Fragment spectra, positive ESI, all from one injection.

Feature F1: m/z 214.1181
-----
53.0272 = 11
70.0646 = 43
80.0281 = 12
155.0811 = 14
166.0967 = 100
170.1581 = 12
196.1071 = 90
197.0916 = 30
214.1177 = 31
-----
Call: C9H16N3O3+; most likely C9H15N3O3 as [M+H]+. No structure assigned. Estimated probability 0.73. It comes off at 317 s. CE 35.
Peaks:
- 70.0646: C4H8N+ loss of C5H8N2O3
- 155.0811: C7H11N2O2+ loss of C2H5NO
- 166.0967: C8H12N3O+ loss of CH4O2
- 196.1071: C9H14N3O2+ loss of H2O
- 197.0916: C9H13N2O3+ loss of NH3
- 214.1177: precursor

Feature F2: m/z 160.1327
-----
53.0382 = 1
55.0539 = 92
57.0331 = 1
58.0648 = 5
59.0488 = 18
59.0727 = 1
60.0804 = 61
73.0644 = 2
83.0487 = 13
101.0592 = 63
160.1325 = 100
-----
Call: Ion formula C8H18NO2+; adduct and structure open. Possibly formed in the source. Estimated probability 1.00. It comes off at 318 s. CE 35.
Peaks:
- 55.0539: C4H7+ loss of C4H11NO2
- 58.0648: C3H8N+ loss of C5H10O2
- 59.0488: C3H7O+ loss of C5H11NO
- 60.0804: C3H10N+ loss of C5H8O2
- 83.0487: C5H7O+ loss of C3H11NO
- 101.0592: C5H9O2+ loss of C3H9N
- 160.1325: precursor

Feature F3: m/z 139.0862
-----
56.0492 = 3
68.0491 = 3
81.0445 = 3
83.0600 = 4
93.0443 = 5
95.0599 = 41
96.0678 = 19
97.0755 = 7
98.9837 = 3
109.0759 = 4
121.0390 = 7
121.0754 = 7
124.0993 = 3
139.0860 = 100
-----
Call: Ion formula C7H11N2O+; adduct and structure open. Estimated probability 1.00. It comes off at 318 s. CE 35.
Peaks:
- 56.0492: C3H6N+ loss of C4H5NO
- 68.0491: C4H6N+ loss of C3H5NO
- 81.0445: C4H5N2+ loss of C3H6O
- 83.0600: C4H7N2+ loss of C3H4O
- 93.0443: C5H5N2+ loss of C2H6O
- 95.0599: C5H7N2+ loss of C2H4O
- 97.0755: C5H9N2+ loss of C2H2O
- 109.0759: C6H9N2+ loss of CH2O
- 121.0754: C7H9N2+ loss of H2O
- 139.0860: precursor

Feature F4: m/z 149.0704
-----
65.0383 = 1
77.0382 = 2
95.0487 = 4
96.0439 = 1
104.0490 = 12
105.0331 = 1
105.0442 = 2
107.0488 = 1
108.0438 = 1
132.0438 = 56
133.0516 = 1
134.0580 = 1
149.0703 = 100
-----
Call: C8H9N2O+; most likely C8H8N2O as [M+H]+. No structure assigned. Estimated probability 0.94. It comes off at 320 s. CE 35.
Peaks:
- 95.0487: C6H7O+ loss of C2H2N2
- 104.0490: C7H6N+ loss of CH3NO
- 132.0438: C8H6NO+ loss of NH3
- 149.0703: precursor

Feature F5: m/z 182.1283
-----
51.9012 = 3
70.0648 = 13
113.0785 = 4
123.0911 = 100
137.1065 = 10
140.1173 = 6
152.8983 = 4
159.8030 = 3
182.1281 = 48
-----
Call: Ion formula C9H16N3O+; adduct and structure open. Estimated probability 0.99. It comes off at 324 s. CE 35.
Peaks:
- 70.0648: C4H8N+ loss of C5H8N2O
- 123.0911: C7H11N2+ loss of C2H5NO
- 137.1065: C8H13N2+ loss of CH3NO
- 140.1173: C7H14N3+ loss of C2H2O
- 182.1281: precursor

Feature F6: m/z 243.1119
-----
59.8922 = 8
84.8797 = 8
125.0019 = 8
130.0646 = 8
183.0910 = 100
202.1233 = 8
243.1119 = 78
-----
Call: Ion formula C14H15N2O2+; adduct and structure open. Estimated probability 0.95. It comes off at 324 s. CE 35.
Peaks:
- 130.0646: C9H8N+ loss of C5H7NO2
- 183.0910: C12H11N2+ loss of C2H4O2
- 243.1119: precursor

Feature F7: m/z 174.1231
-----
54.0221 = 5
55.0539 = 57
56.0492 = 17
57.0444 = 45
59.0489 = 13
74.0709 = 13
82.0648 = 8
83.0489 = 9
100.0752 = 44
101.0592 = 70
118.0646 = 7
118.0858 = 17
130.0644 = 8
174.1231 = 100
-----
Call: Ion formula C7H16N3O2+; adduct and structure open. Estimated probability 1.00. It comes off at 325 s. CE 35.
Peaks:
- 55.0539: C4H7+ loss of C3H9N3O2
- 56.0492: C3H6N+ loss of C4H10N2O2
- 57.0444: C2H5N2+ loss of C5H11NO2
- 82.0648: C5H8N+ loss of C2H8N2O2
- 83.0489: C5H7O+ loss of C2H9N3O
- 100.0752: C5H10NO+ loss of C2H6N2O
- 101.0592: C5H9O2+ loss of C2H7N3
- 118.0858: C5H12NO2+ loss of C2H4N2
- 174.1231: precursor

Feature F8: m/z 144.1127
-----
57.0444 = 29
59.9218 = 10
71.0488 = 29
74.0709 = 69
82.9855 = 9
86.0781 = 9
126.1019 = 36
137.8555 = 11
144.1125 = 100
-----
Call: C6H14N3O+; most likely C6H13N3O as [M+H]+. No structure assigned. Estimated probability 0.93. It comes off at 328 s. CE 35.
Peaks:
- 57.0444: C2H5N2+ loss of C4H9NO
- 71.0488: C4H7O+ loss of C2H7N3
- 126.1019: C6H12N3+ loss of H2O
- 144.1125: precursor

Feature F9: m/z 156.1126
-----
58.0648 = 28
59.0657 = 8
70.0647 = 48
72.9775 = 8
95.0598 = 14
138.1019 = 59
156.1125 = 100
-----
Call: C7H14N3O+; most likely C7H13N3O as [M+H]+. No structure assigned. Estimated probability 0.81. It comes off at 329 s. CE 35.
Peaks:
- 58.0648: C3H8N+ loss of C4H6N2O
- 70.0647: C4H8N+ loss of C3H6N2O
- 95.0598: C5H7N2+ loss of C2H7NO
- 138.1019: C7H12N3+ loss of H2O
- 156.1125: precursor

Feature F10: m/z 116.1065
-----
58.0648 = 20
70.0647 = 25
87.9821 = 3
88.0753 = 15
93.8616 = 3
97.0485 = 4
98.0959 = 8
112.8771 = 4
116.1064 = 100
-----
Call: Ion formula C6H14NO+; adduct and structure open. Estimated probability 0.99. It comes off at 330 s. CE 35.
Peaks:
- 58.0648: C3H8N+ loss of C3H6O
- 70.0647: C4H8N+ loss of C2H6O
- 88.0753: C4H10NO+ loss of C2H4
- 98.0959: C6H12N+ loss of H2O
- 116.1064: precursor

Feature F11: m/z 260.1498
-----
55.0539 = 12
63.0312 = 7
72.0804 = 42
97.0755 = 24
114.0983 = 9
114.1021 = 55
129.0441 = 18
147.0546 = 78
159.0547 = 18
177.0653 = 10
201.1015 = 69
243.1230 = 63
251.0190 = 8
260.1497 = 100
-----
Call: C13H18N5O+; most likely C13H17N5O as [M+H]+. No structure assigned. Class: Diazanaphthalenes. Estimated probability 0.96. It comes off at 330 s. CE 35.
Ranked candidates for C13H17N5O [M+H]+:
- 2-[4-(4-oxoquinazolin-3-yl)butyl]guanidine, NC(N)=NCCCCn1cnc2ccccc2c1=O: 37%
- none of these: 63%
Peaks:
- 55.0539: C4H7+
- 72.0804: C4H10N+ loss of C9H8N4O
- 97.0755: C5H9N2+ loss of C8H9N3O
- 114.1021: C5H12N3+ loss of C8H6N2O
- 129.0441: C8H5N2+ loss of C5H13N3O
- 147.0546: C8H7N2O+ loss of C5H11N3
- 159.0547: C9H7N2O+ loss of C4H11N3
- 201.1015: C12H13N2O+ loss of CH5N3
- 243.1230: C13H15N4O+ loss of NH3
- 260.1497: precursor

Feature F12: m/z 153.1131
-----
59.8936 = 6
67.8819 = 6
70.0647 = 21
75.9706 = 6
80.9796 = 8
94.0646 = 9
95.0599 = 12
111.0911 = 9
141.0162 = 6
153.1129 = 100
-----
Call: Ion formula C7H13N4+; adduct and structure open. Estimated probability 0.95. It comes off at 334 s. CE 35.
Ranked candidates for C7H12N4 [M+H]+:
- 5,8-dimethyl-6,7-dihydro-1,2,4-triazocin-3-amine, CC1=NN=C(N)N=C(C)CC1: 28%
- 4,5-dimethyl-1H-pyridazine-2-carboximidamide, CC1=CNN(C(=N)N)C=C1C: 17%
- 4-N,4-N,6-trimethylpyrimidine-2,4-diamine, Cc1cc(N(C)C)nc(N)n1: 6%
- none of these: 49%
Peaks:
- 70.0647: C4H8N+ loss of C3H5N3
- 94.0646: C6H8N+ loss of CH5N3
- 95.0599: C5H7N2+ loss of C2H6N2
- 111.0911: C6H11N2+ loss of CH2N2
- 153.1129: precursor

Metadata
Sample origin: Homo sapiens
Instrument: Obitrap ID-X Tribrid
Sample: clinical group: deceased body donor; material: tibial bone; time: 219 days post-mortem; method: HILIC, positive ESI, metabolomics; decomposition stage: Skeletonised
Title: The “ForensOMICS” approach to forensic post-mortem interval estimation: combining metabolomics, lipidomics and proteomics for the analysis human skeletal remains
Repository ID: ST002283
